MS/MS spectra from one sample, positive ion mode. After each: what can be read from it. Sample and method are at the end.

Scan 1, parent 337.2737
55.0548 | 18 (C4H7+) / 57.0704 | 72 (C4H9+) / 67.0546 | 50 (C5H7+) / 69.0702 | 30 (C5H9+) / 71.0859 | 33 (C5H11+) / 79.0544 | 26 (C6H7+)
81.0701 | 78 (C6H9+) / 83.0855 | 27 (C6H11+) / 93.0699 | 38 (C7H9+) / 95.0856 | 55 (C7H11+) / 97.1011 | 38 (C7H13+) / 107.0855 | 34 (C8H11+)
109.1013 | 42 (C8H13+) / 119.0853 | 18 (C9H11+) / 121.1012 | 41 (C9H13+) / 125.0962 | 32 (C8H13O+) / 127.1119 | 22 / 135.1165 | 28 (C10H15+)
139.1118 | 24 (C9H15O+) / 189.1120 | 19 / 319.2630 | 100 (C21H35O2+ loss of H2O) / 337.2739 | 78 (precursor)
ID: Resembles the [M+H]+ spectrum of FA 18:3;O (m/z 295.2268); the precursor differs by +C3H6. That gives C21H36O3 ([M+H]+). Most simply C3H6 more (longer chain), position undetermined. Treat the relationship as a lead only. It comes off at 4.7 min.

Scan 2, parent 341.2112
57.0703 | 6 (C4H9+) / 69.0337 | 5 (C4H5O+) / 74.8736 | 5 / 81.0701 | 13 (C6H9+) / 93.0699 | 20 (C7H9+) / 95.0491 | 23 (C6H7O+)
105.0698 | 30 (C8H9+) / 119.0853 | 12 (C9H11+) / 121.0646 | 7 (C8H9O+) / 123.0806 | 10 (C8H11O+) / 133.1010 | 24 (C10H13+) / 135.0805 | 7 (C9H11O+)
151.0753 | 16 (C9H11O2+) / 161.0958 | 18 (C11H13O+) / 176.9420 | 7 / 177.0904 | 7 (C11H13O2+) / 206.1084 | 6 (C16H14+•) / 207.1162 | 7 (C16H15+)
213.1264 | 7 (C15H17O+) / 291.7931 | 7 / 341.2101 | 100 (precursor)
ID: Ion formula C22H29O3+; adduct and structure open. It comes off at 3.9 min.
Ranked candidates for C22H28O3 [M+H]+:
- COC(=O)C=C(C)C=CC=C(C)C=CC1=C(C)C(=C=O)CCC1(C)C, p=0.08
- CCOc1cc(C)c(C=CC(C)=CC=CC(C)=CC(=O)O)c(C)c1C, p=0.06
- COC(=O)C(C)=CC=CC(C)=CC=CC=C(C)C=CC=C(C)C(C)=O (in silico), p=0.06
- CC(=O)OC(=O)C=C(C)C=CC=C(C)C=CC1=C(C)C=CCC1(C)C, p=0.04
- CCOC(=O)C(C)=CC=CC(C)=CC=CC=C(C)C=CC=C(C)C=O (in silico), p=0.04
- not listed, p=0.72

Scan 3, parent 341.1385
67.0544 | 3 / 69.0702 | 80 (C5H9+) / 71.8776 | 3 / 83.0491 | 5 (C5H7O+) / 95.0857 | 5 (C7H11+) / 117.8607 | 4
209.0604 | 5 (C14H9O2+) / 211.0755 | 5 (C14H11O2+) / 227.0708 | 8 (C14H11O3+) / 239.0704 | 20 (C15H11O3+) / 255.0386 | 4 / 255.0651 | 65 (C15H11O4+ loss of C5H10O)
265.0861 | 8 (C17H13O3+ loss of C3H8O2) / 267.0653 | 100 (C16H11O4+ loss of C4H10O) / 271.0591 | 5 (C15H11O5+ loss of C5H10) / 277.1231 | 11 (C19H17O2+ loss of CH2O2 + H2O) / 305.1176 | 11 (C20H17O3+ loss of 2 H2O) / 323.1278 | 29 (C20H19O4+ loss of H2O)
341.1383 | 33 (precursor)
ID: Ion formula C20H21O5+; adduct and structure open. It comes off at 4.9 min.

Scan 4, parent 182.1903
55.0547 | 3 (C4H7+) / 83.0856 | 10 (C6H11+ loss of C6H13N) / 100.1120 | 17 (C6H14N+ loss of C6H10) / 182.1902 | 100 (precursor)
ID: Ion formula C12H24N+; adduct and structure open. It comes off at 2.9 min.

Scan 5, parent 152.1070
58.0654 | 2 (C3H8N+ loss of C6H6O) / 59.0734 | 3 / 83.0234 | 1 / 86.0196 | 1 / 88.0040 | 1 / 96.0158 | 1
110.0962 | 1 (C7H12N+ loss of C2H2O) / 111.0629 | 1 / 124.0754 | 1 (C7H10NO+ loss of C2H4) / 124.1119 | 10 (C8H14N+ loss of CO) / 128.9866 | 4 / 134.0603 | 2
138.1439 | 1 / 152.1070 | 100 (precursor)
ID: Ion formula C9H14NO+; adduct and structure open. It comes off at 0.5 min.
Ranked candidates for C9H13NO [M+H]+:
- 1-methyl-4,5,6,7-tetrahydro-3H-indol-2-one, CN1C(=O)CC2=C1CCCC2, p=0.13
- N-[(3E,5Z)-hepta-1,3,5-trien-3-yl]-N-methylformamide, C=CC(=CC=CC)N(C)C=O, p=0.05
- 2,3,3a,4,5,6-hexahydroindole-1-carbaldehyde, O=CN1CCC2CCCC=C21, p=0.03
- not listed, p=0.79

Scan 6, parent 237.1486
81.0336 | 5 (C5H5O+) / 107.0861 | 5 (C8H11+) / 109.0644 | 5 (C7H9O+) / 119.0851 | 6 (C9H11+) / 121.0646 | 5 (C8H9O+) / 130.8678 | 5
137.0593 | 7 (C8H9O2+) / 142.8944 | 5 / 151.8134 | 5 / 159.1165 | 25 (C12H15+ loss of C2H6O3) / 163.0748 | 5 (C10H11O2+ loss of C4H10O) / 177.1276 | 6 (C12H17O+ loss of C2H4O2)
181.0858 | 12 (C10H13O3+ loss of C4H8) / 183.8639 | 5 / 189.8596 | 5 / 219.1374 | 11 (C14H19O2+ loss of H2O) / 237.1484 | 100 (precursor)
ID: Ion formula C14H21O3+; adduct and structure open. It comes off at 3.9 min.

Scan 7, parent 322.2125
94.9288 | 3 / 98.0600 | 55 (C5H8NO+) / 124.0752 | 4 (C7H10NO+) / 152.1069 | 42 (C9H14NO+) / 237.1597 | 76 (C13H21N2O2+ loss of C4H7NO) / 322.2126 | 100 (precursor)
ID: Likely formula C17H27N3O3 ([M+H]+, ion C17H28N3O3+). It comes off at 2.5 min.

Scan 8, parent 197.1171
55.9287 | 2 / 91.0537 | 3 (C7H7+) / 93.0699 | 6 (C7H9+) / 107.0854 | 33 (C8H11+ loss of C3H6O3) / 113.0600 | 5 (C6H9O2+ loss of C5H8O) / 113.9638 | 3
119.0854 | 3 (C9H11+ loss of C2H6O3) / 121.0652 | 4 (C8H9O+ loss of C3H8O2) / 133.1013 | 30 (C10H13+ loss of CH2O2 + H2O) / 135.1168 | 54 (C10H15+ loss of CH2O3) / 137.0956 | 3 (C9H13O+ loss of C2H4O2) / 161.0960 | 21 (C11H13O+ loss of 2 H2O)
179.1066 | 100 (C11H15O2+ loss of H2O) / 197.1173 | 65 (precursor)
ID: Putatively Loliolide (C11H16O3, [M+H]+): C12=CC(=O)OC1(C)CC(O)CC2(C)C. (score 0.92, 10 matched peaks). It comes off at 3.0 min.

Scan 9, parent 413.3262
57.0339 | 11 (C3H5O+) / 57.0703 | 27 (C4H9+) / 67.0546 | 30 (C5H7+) / 69.0702 | 17 (C5H9+) / 71.0858 | 9 (C5H11+) / 81.0700 | 56 (C6H9+)
83.0856 | 20 (C6H11+) / 85.0647 | 13 (C5H9O+) / 93.0698 | 16 (C7H9+) / 95.0855 | 75 (C7H11+) / 97.1011 | 14 (C7H13+) / 107.0855 | 17 (C8H11+)
109.1012 | 31 (C8H13+) / 121.1011 | 28 (C9H13+) / 123.1166 | 18 (C9H15+) / 127.1117 | 12 (C8H15O+) / 135.1171 | 17 (C10H15+) / 147.1169 | 9 (C11H15+)
169.1587 | 8 (C11H21O+) / 331.2990 | 22 (C23H39O+ loss of CH6O4) / 349.3100 | 100 (C23H41O2+ loss of CH2O2 + H2O) / 395.3154 | 10 (C24H43O4+ loss of H2O)
ID: Likely formula C24H44O5 ([M+H]+, ion C24H45O5+). It comes off at 4.9 min.

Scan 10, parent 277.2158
55.0547 | 9 (C4H7+) / 67.0545 | 26 (C5H7+) / 69.0702 | 10 (C5H9+) / 71.0857 | 15 (C5H11+) / 79.0544 | 21 (C6H7+) / 81.0700 | 36 (C6H9+)
83.0857 | 15 (C6H11+) / 91.0543 | 17 (C7H7+) / 93.0698 | 42 (C7H9+) / 95.0853 | 22 (C7H11+) / 105.0698 | 21 (C8H9+) / 107.0854 | 26 (C8H11+)
109.1009 | 10 (C8H13+) / 119.0856 | 9 (C9H11+) / 121.1010 | 20 (C9H13+) / 133.1008 | 11 (C10H13+) / 135.1169 | 27 (C10H15+) / 147.1167 | 15 (C11H15+)
149.1322 | 19 (C11H17+) / 161.1326 | 11 (C12H17+) / 259.2041 | 11 / 277.2164 | 100 (precursor)
ID: Ion formula C18H29O2+; adduct and structure open. It comes off at 4.4 min.

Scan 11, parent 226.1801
55.0547 | 12 (C4H7+) / 57.0704 | 9 (C4H9+) / 67.0547 | 10 (C5H7+) / 69.0703 | 13 (C5H9+) / 81.0700 | 32 (C6H9+) / 83.0856 | 31 (C6H11+)
93.0698 | 12 (C7H9+) / 95.0854 | 26 (C7H11+) / 97.1012 | 17 (C7H13+) / 107.0855 | 24 (C8H11+) / 109.1011 | 7 (C8H13+) / 111.0805 | 8 (C7H11O+)
114.0913 | 8 (C6H12NO+) / 121.1012 | 17 (C9H13+) / 124.1122 | 10 (C8H14N+) / 163.1481 | 43 (C12H19+ loss of CH5NO2) / 173.1327 | 12 / 180.1746 | 89 (C12H22N+ loss of CH2O2)
181.1587 | 14 (C12H21O+ loss of CH3NO) / 198.1853 | 9 / 208.1696 | 10 / 226.1802 | 100 (precursor)
ID: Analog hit: FA 13:1;O2 | [M+H-H2O]+ | delta -0.9840 | +HN -O. That gives C13H24NO2+. Probably O replaced by NH (such as acid to amide); the site is not known. The formula is firmer than the structure. It comes off at 4.4 min.

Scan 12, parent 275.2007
71.0494 | 5 (C4H7O+) / 81.0702 | 7 (C6H9+) / 83.0858 | 10 (C6H11+) / 91.0546 | 7 (C7H7+) / 121.0648 | 100 (C8H9O+) / 121.1014 | 8 (C9H13+)
131.0854 | 9 (C10H11+) / 133.1008 | 10 (C10H13+) / 135.0804 | 8 (C9H11O+) / 147.0805 | 58 (C10H11O+) / 149.0962 | 8 (C10H13O+) / 159.0807 | 17 (C11H11O+)
161.0960 | 31 (C11H13O+) / 161.1310 | 9 / 173.0964 | 37 (C12H13O+) / 187.1119 | 33 (C13H15O+ loss of C5H12O) / 189.9913 | 7 / 201.1275 | 13 (C14H17O+ loss of C4H10O)
257.1891 | 18 (C18H25O+ loss of H2O) / 275.1999 | 41 (precursor)
ID: Likely formula C18H26O2 ([M+H]+, ion C18H27O2+). It comes off at 4.5 min.
Ranked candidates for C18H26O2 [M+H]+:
- COc1ccc2c(c1)C1(C)CCCC(C)(CO)C1CC2, p=0.22
- 13-Methyl-8,11,13-podocarpatriene-3,12-diol, Cc1cc2c(cc1O)C1(C)CCC(O)C(C)(C)C1CC2, p=0.18
- COc1ccc2c(c1)C1(C)CCC(O)C(C)(C)C1CC2, p=0.09
- COc1ccc2c(c1)C1(CO)CCCC(C)(C)C1CC2, p=0.08
- COc1ccc2c(c1)CCC1C2(C)CCC(O)C1(C)C (in silico), p=0.03
- not listed, p=0.40

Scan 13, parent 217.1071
52.0020 | 3 / 55.0547 | 9 (C4H7+) / 69.0336 | 3 / 80.9480 | 5 / 83.0493 | 19 (C5H7O+) / 83.0856 | 7 (C6H11+)
85.0646 | 5 (C5H9O+) / 87.0441 | 3 / 89.0236 | 4 (C3H5O3+) / 89.0599 | 6 (C4H9O2+) / 101.0594 | 7 (C5H9O2+) / 102.9929 | 4
111.0438 | 39 (C6H7O2+) / 127.0754 | 6 (C7H11O2+ loss of C3H6O3) / 129.0543 | 16 (C6H9O3+ loss of C4H8O2) / 155.0702 | 100 (C8H11O3+ loss of C2H6O2) / 173.0809 | 35 (C8H13O4+ loss of C2H4O) / 193.8983 | 3
213.9834 | 3 / 217.1069 | 53 (precursor)
ID: Likely formula C10H16O5 ([M+H]+, ion C10H17O5+). It comes off at 2.7 min.
Ranked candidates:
- Lactone G (AA-DEG), O=C1CCCCC(=O)OCCOCCO1 as [M+H]+, p=0.30
- bis(2-hydroxyethyl) hexanedioate, O=C(CCCCC(=O)OCCO)OCCO as [M+H-H2O]+, p=0.14
- not listed, p=0.56

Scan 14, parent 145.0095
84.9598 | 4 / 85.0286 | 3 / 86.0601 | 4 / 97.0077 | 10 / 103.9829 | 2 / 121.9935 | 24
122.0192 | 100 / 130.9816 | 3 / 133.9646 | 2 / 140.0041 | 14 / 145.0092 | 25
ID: No confident match or formula. It comes off at 0.3 min.

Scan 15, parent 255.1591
57.0705 | 10 (C4H9+) / 80.9339 | 3 / 84.0231 | 3 / 95.0857 | 7 (C7H11+) / 109.1012 | 17 (C8H13+) / 125.0965 | 4
135.0811 | 5 (C9H11O+) / 137.0966 | 9 (C9H13O+) / 139.0757 | 12 (C8H11O2+) / 149.1329 | 10 (C11H17+) / 151.1490 | 12 (C11H19+) / 167.1435 | 10 (C11H19O+ loss of C3H4O3)
191.1428 | 5 (C13H19O+ loss of CH2O2 + H2O) / 195.1378 | 100 (C12H19O2+ loss of C2H4O2) / 255.1593 | 10 (precursor)
ID: Likely formula C14H22O4 ([M+H]+, ion C14H23O4+). It comes off at 4.8 min.

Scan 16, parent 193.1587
57.0703 | 6 (C4H9+) / 67.0546 | 16 (C5H7+) / 81.0701 | 24 (C6H9+) / 85.0649 | 6 (C5H9O+) / 91.0544 | 14 (C7H7+) / 93.0700 | 24 (C7H9+)
95.0855 | 40 (C7H11+ loss of C6H10O) / 97.0650 | 7 (C6H9O+ loss of C7H12) / 99.0806 | 6 (C6H11O+ loss of C7H10) / 105.0698 | 13 (C8H9+ loss of C5H12O) / 107.0855 | 16 (C8H11+ loss of C5H10O) / 109.1013 | 19 (C8H13+ loss of C5H8O)
111.0803 | 7 (C7H11O+ loss of C6H10) / 119.0854 | 28 (C9H11+ loss of C4H10O) / 121.1012 | 8 (C9H13+ loss of C4H8O) / 133.1013 | 31 (C10H13+ loss of C3H8O) / 135.1166 | 10 (C10H15+ loss of C3H6O) / 137.0960 | 8 (C9H13O+ loss of C4H8)
147.1169 | 15 (C11H15+ loss of C2H6O) / 149.1326 | 16 (C11H17+ loss of C2H4O) / 175.1481 | 71 (C13H19+ loss of H2O) / 193.1586 | 100 (precursor)
ID: Ion formula C13H21O+; adduct and structure open. It comes off at 4.8 min.

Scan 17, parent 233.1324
84.9597 | 2 / 91.0542 | 43 (C7H7+) / 105.0699 | 23 (C8H9+) / 117.0698 | 17 (C9H9+) / 121.0648 | 6 / 129.0696 | 2 (C10H9+)
141.0705 | 2 (C11H9+ loss of C7H8) / 147.0803 | 11 / 155.0847 | 9 (C12H11+ loss of C6H6) / 159.0809 | 3 / 173.0962 | 4 / 178.0777 | 3
179.0841 | 2 / 191.0853 | 13 (C15H11+ loss of C3H6) / 192.0928 | 2 / 203.0856 | 3 (C16H11+ loss of C2H6) / 204.0932 | 6 (C16H12+•) / 205.1006 | 11 (C16H13+ loss of C2H4)
215.1427 | 4 / 218.1086 | 12 (C17H14+•) / 231.1189 | 2 / 233.1324 | 100 (precursor)
ID: Ion formula C18H17+; adduct and structure open. It comes off at 4.4 min.

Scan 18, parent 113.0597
55.0183 | 100 (C3H3O+ loss of C3H6O) / 70.0652 | 2 / 71.9296 | 12 / 71.9405 | 4 / 72.9374 | 3 / 96.0807 | 14
113.0597 | 13 (precursor)
ID: Ion formula C6H9O2+; adduct and structure open. It comes off at 3.6 min.

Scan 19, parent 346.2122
93.0694 | 6 (C7H9+) / 99.9479 | 5 / 122.0976 | 8 / 124.0758 | 45 (C7H10NO+) / 126.0911 | 32 (C7H12NO+) / 138.0909 | 10 (C8H12NO+)
150.0911 | 35 (C9H12NO+) / 152.1068 | 79 (C9H14NO+) / 166.7948 | 6 / 176.1069 | 100 (C11H14NO+) / 178.1228 | 34 (C11H16NO+) / 202.0899 | 7
261.1603 | 45 (C15H21N2O2+ loss of C4H7NO) / 346.2131 | 7 (precursor)
ID: Tentative composition C19H28N3O3+. It comes off at 2.5 min.

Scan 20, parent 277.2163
57.0703 | 5 (C4H9+) / 67.0545 | 15 (C5H7+) / 79.0543 | 12 (C6H7+) / 81.0701 | 26 (C6H9+) / 83.0858 | 9 (C6H11+) / 93.0698 | 21 (C7H9+)
95.0856 | 15 (C7H11+) / 105.0702 | 7 (C8H9+) / 107.0856 | 14 (C8H11+) / 109.1013 | 10 (C8H13+) / 119.0854 | 6 (C9H11+) / 121.1012 | 20 (C9H13+)
133.1009 | 9 (C10H13+) / 135.1165 | 13 (C10H15+) / 145.1015 | 6 (C11H13+) / 147.1169 | 9 (C11H15+) / 149.1326 | 13 (C11H17+) / 159.1162 | 6 (C12H15+)
161.1323 | 8 (C12H17+) / 163.1116 | 6 (C11H15O+) / 259.2055 | 11 (C18H27O+ loss of H2O) / 277.2164 | 100 (precursor)
ID: Ion formula C18H29O2+; adduct and structure open. It comes off at 4.9 min.

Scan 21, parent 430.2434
81.0700 | 10 (C6H9+) / 84.0809 | 8 (C5H10N+) / 95.0852 | 2 / 99.0441 | 8 (C5H7O2+) / 102.0912 | 12 (C5H12NO+) / 115.0390 | 14 (C5H7O3+)
123.1168 | 30 (C9H15+) / 159.0652 | 34 (C7H11O4+) / 176.0910 | 3 / 216.1230 | 100 (C10H18NO4+) / 242.1392 | 4 (C12H20NO4+) / 430.2426 | 22 (precursor)
ID: Ion formula C21H36NO8+; adduct and structure open. It comes off at 3.1 min.

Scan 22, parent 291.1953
55.0546 | 20 (C4H7+) / 67.0546 | 25 (C5H7+) / 79.0544 | 21 (C6H7+) / 81.0700 | 53 (C6H9+) / 93.0699 | 24 (C7H9+) / 95.0492 | 18 (C6H7O+)
95.0855 | 28 (C7H11+) / 105.0699 | 21 (C8H9+) / 107.0855 | 28 (C8H11+) / 109.1009 | 17 (C8H13+) / 119.0856 | 32 (C9H11+) / 121.1011 | 18 (C9H13+)
123.0801 | 15 (C8H11O+) / 133.1012 | 17 (C10H13+) / 135.0802 | 18 (C9H11O+) / 145.1014 | 25 (C11H13+) / 147.0804 | 20 (C10H11O+) / 163.1117 | 21 (C11H15O+)
263.0904 | 30 / 273.0739 | 30 / 273.1854 | 36 (C18H25O2+ loss of H2O) / 291.1953 | 100 (precursor)
ID: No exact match. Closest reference: FA 18:2;O3 ([M+H-2H2O]+ 293.2111), shifted by -2.0157 (-H2). Ion formula C18H27O3+. The scaffold is a hypothesis. It comes off at 4.5 min.

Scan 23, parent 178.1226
58.0656 | 21 (C3H8N+) / 59.0732 | 1 / 75.0442 | 2 / 91.0543 | 15 (C7H7+ loss of C4H9NO) / 119.0492 | 57 (C8H7O+ loss of C3H9N) / 136.9308 | 2
150.0147 | 2 / 172.9524 | 20 / 178.1225 | 100 (precursor)
ID: Ion formula C11H16NO+; adduct and structure open. It comes off at 0.3 min.
Ranked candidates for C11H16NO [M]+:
- (3-formylphenyl)methyl-trimethylazanium, C[N+](C)(C)Cc1cccc(C=O)c1, p=0.34
- (2-formylphenyl)methyl-trimethylazanium, C[N+](C)(C)Cc1ccccc1C=O, p=0.27
- trimethyl(phenacyl)azanium, C[N+](C)(C)CC(=O)c1ccccc1, p=0.16
- (4-formylphenyl)methyl-trimethylazanium, C[N+](C)(C)Cc1ccc(C=O)cc1, p=0.04
- not listed, p=0.19

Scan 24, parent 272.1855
53.9883 | 4 / 58.0656 | 100 (C3H8N+) / 78.8932 | 5 / 84.0805 | 8 (C5H10N+) / 123.1169 | 23 (C9H15+) / 140.1436 | 7 (C9H18N+)
272.1855 | 76 (precursor)
ID: Likely formula C14H25NO4 ([M+H]+, ion C14H26NO4+). Class: Fatty Acyls. It comes off at 2.3 min.
Ranked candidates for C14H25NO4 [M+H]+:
- COC(=O)CCC(=O)OC1CC(C)(C)NC(C)(C)C1, p=0.25
- CC1(C)CC(OC(=O)CCCC(=O)O)CC(C)(C)N1, p=0.23
- CC(CC(=O)OC1CC(C)(C)NC(C)(C)C1)C(=O)O, p=0.04
- not listed, p=0.48

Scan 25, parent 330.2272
76.0758 | 7 (C3H10NO+) / 81.0699 | 7 (C6H9+) / 84.0807 | 6 (C5H10N+) / 114.0113 | 3 / 115.0396 | 5 (C5H7O3+) / 116.1070 | 100 (C6H14NO+)
123.1166 | 22 (C9H15+) / 142.1230 | 4 (C8H16NO+) / 212.8805 | 4 / 301.1593 | 4 / 330.2280 | 34 (precursor)
ID: Likely formula C17H31NO5 ([M+H]+, ion C17H32NO5+). It comes off at 2.6 min.
Ranked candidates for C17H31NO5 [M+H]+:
- COCCN1C(C)(C)CC(OC(=O)CCCC(=O)O)CC1(C)C (in silico), p=0.09
- COCCN1C(C)(C)CC(OC(=O)CCC(=O)OC)CC1(C)C (in silico), p=0.06
- not listed, p=0.85

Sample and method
Source given for the study: environmental samples
Mass spectrometer: Q Exactive
Sample: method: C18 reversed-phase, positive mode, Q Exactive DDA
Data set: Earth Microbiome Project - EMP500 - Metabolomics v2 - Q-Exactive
